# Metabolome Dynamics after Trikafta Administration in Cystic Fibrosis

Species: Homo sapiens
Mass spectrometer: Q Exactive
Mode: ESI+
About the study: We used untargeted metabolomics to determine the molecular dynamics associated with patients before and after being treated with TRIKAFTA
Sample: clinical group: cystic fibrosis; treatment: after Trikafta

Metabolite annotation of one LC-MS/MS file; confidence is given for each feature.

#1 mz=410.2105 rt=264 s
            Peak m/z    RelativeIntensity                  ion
              56.050                  259             C3H6N+
              61.011                  177             C2H5S+
              69.070                   85              C5H9+
              70.065                  999             C4H8N+
              71.085                   42             C5H11+
              84.080                   41            C5H10N+
              86.096                  838            C5H12N+
              98.096                   38
             104.053                  481           C4H10NS+
             120.081                  437            C8H10N+
             124.112                  146            C8H14N+
             129.102                   57          C6H13N2O+
             132.102                   56          C6H14NO2+
             166.086                  105          C9H12NO2+
             169.133                  184          C9H17N2O+
             172.115                  396           C9H18NS+
             217.136                  986 C10H21N2OS+ (C10H11NO3 lost)
             245.131                  555
             279.171                   54 C15H23N2O3+ (C5H9NOS lost)
             308.035                   43
             313.154                  115 C18H21N2O3+ (C2H11NOS lost)
             410.206                   88 C20H32N3O4S+ precursor
Annotation?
C20H32N3O4S+; most likely C20H31N3O4S as [M+H]+. No structure assigned. Likely class: Polypeptides.
Possible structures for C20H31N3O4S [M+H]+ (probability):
  Met-Ile-Phe, CCC(C)C(NC(=O)C(N)CCSC)C(=O)NC(Cc1ccccc1)C(=O)O 45%
  Met-Leu-Phe acetate salt, CSCCC(N)C(=O)NC(CC(C)C)C(=O)NC(Cc1ccccc1)C(=O)O 20%
  other 35%

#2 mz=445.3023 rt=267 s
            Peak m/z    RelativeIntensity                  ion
              69.070                   64              C5H9+
              86.096                  999            C5H12N+
             173.129                  147         C8H17N2O2+
             183.113                   22
             201.123                  101         C9H17N2O3+
             245.186                  162        C12H25N2O3+
             296.197                  115 C15H26N3O3+ (C6H15NO3 lost)
             314.207                   24
             332.219                   24
             445.302                   21 C21H41N4O6+ precursor
What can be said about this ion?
C21H41N4O6+; most likely C21H40N4O6 as [M+H]+. No structure assigned.

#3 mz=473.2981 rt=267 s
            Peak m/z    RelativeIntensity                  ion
              69.070                   64              C5H9+
              70.065                   55             C4H8N+
              86.096                  999            C5H12N+
             183.112                   23
             201.123                   98         C9H17N2O3+
             229.118                  106        C10H17N2O4+
             245.186                  145        C12H25N2O3+
             342.203                   58 C16H28N3O5+ (C6H13NO2 lost)
Which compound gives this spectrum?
C22H41N4O7+; most likely C22H40N4O7 as [M+H]+. No structure assigned. Likely class: Polypeptides.

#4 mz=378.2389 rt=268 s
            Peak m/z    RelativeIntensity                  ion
              55.055                   23
              72.081                  452            C4H10N+
              86.096                   43            C5H12N+
             103.054                   23
             120.081                  999            C8H10N+
             132.102                   22
             219.149                  407 C13H19N2O+ (C7H13NO3 lost)
             231.170                   34
             247.144                  223 C14H19N2O2+ (C6H13NO2 lost)
Which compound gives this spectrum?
The ion is C20H32N3O4+.

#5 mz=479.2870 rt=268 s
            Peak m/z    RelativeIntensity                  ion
              55.054                   34
              70.065                   24
              72.081                  285            C4H10N+
              74.060                   42            C3H8NO+
              86.096                  201            C5H12N+
             101.071                   27
             103.054                   22
             120.081                  999            C8H10N+
             128.107                   70           C7H14NO+
             173.128                   58         C8H17N2O2+
             183.113                   54         C9H15N2O2+
             187.144                   31
             201.123                   68         C9H17N2O3+
             215.140                   25
             219.133                   32
             221.129                   74        C12H17N2O2+
             233.165                   62         C14H21N2O+
             249.123                   36
             261.159                   29
             279.170                  358        C15H23N2O3+
             330.181                  104 C18H24N3O3+ (C6H15NO3 lost)
             348.193                   24
             380.218                   29
Which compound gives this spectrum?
C24H39N4O6+; most likely C24H38N4O6 as [M+H]+. No structure assigned. Likely class: Polypeptides.

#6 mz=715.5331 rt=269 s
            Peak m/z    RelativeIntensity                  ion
              86.096                  999            C5H12N+
             132.102                   20
             199.180                  245         C11H23N2O+
             227.175                  380        C12H23N2O2+
             245.185                   50        C12H25N2O3+
             358.269                  156        C18H36N3O4+
Annotation?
The ion is C36H71N6O8+.

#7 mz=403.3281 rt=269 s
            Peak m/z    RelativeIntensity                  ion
              86.096                  999            C5H12N+
             132.102                   23
             199.181                  193         C11H23N2O+
             227.175                  261 C12H23N2O2+ (C8H20N2O2 lost)
             245.186                   30
             358.270                   59 C18H36N3O4+ (C2H7N lost)
Best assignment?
C20H43N4O4+; most likely C20H39N3O4 as [M+NH4]+. No structure assigned. Likely class: Polypeptides.

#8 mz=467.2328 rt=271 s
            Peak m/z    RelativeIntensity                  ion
              56.050                   56             C3H6N+
              61.011                   32             C2H5S+
              69.070                   40
              84.044                   23
              86.096                  999            C5H12N+
              87.055                   33
             104.053                  158           C4H10NS+
             120.081                   87            C8H10N+
             143.118                   57
             161.075                   27
             166.086                   58          C9H12NO2+
             171.113                   29
             189.069                  147
             257.133                   24
             274.158                   34
             279.168                   62
             302.153                  146 C13H24N3O3S+ (C9H11NO2 lost)
             467.230                   22 C22H35N4O5S+ precursor
Identity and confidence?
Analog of 2-[(2R)-2-[(2R)-2-formamido-4-(methylsulfanyl)butanamido]-4-methylpentanamido]-3-phenylpropanoic acid (CSCCC(NC=O)C(=O)NC(CC(C)C)C(=O)NC(Cc1ccccc1)C(=O)O); mass difference +29.0265, +CH3N. That gives C22H34N4O5S ([M+H]+). Treat the relationship as a lead only.
